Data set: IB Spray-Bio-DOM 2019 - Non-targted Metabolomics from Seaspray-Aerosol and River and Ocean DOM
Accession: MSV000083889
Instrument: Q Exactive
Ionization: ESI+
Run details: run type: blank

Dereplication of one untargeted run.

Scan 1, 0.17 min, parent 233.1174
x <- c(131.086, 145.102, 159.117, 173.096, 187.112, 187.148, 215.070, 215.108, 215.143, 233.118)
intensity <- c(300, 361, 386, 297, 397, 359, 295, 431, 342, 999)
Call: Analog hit: parthenolide | C=C1C(=O)OC2C1CCC(C)=CCCC1(C)OC21 | [M+H-H2O]+ | delta +1.9793 | +O -CH2. 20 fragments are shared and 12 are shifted. That gives C14H17O3+. The scaffold is a hypothesis.

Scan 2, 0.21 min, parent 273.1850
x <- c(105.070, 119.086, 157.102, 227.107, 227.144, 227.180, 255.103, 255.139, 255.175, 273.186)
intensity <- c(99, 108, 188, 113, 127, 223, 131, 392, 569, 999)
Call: The ion is C18H25O2+. (p = 1.00)

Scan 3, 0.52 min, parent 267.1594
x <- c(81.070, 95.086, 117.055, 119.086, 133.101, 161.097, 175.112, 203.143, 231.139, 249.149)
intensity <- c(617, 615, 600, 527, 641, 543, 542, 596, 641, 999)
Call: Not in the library, but it fragments like parthenolide (C=C1C(=O)OC2C1CCC(C)=CCCC1(C)OC21) offset by +18.0106 = +H2O. 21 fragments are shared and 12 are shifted. Ion formula C15H23O4+. The scaffold is a hypothesis.

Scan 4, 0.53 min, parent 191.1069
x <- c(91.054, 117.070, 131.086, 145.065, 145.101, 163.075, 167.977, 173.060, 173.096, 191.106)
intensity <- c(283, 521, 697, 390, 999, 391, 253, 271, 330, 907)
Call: The ion is C12H15O2+. (p = 0.99)

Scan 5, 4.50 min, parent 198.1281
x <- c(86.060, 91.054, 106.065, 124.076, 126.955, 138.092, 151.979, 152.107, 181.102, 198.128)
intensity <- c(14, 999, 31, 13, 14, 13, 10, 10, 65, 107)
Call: The ion is C14H16N+. (p = 1.00)

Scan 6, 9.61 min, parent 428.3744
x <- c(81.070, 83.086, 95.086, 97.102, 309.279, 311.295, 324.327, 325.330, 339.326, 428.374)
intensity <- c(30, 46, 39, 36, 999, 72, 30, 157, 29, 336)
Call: The ion is C25H50NO4+. (p = 0.96)

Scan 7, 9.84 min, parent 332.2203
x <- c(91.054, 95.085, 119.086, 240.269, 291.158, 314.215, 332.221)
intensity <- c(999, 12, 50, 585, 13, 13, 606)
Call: The ion is C18H31NNaO3+. This ion alone may not settle the call. (p = 0.98)

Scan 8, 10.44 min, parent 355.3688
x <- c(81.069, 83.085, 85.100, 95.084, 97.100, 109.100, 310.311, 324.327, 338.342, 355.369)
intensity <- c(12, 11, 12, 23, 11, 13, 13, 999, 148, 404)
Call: Likely formula C22H46N2O ([M+H]+, ion C22H47N2O+). (p = 1.00).
Ranked candidates for C22H46N2O [M+H]+: 16% N-[3-(methylamino)propyl]octadecanamide, CCCCCCCCCCCCCCCCCC(=O)NCCCNC | 84% other
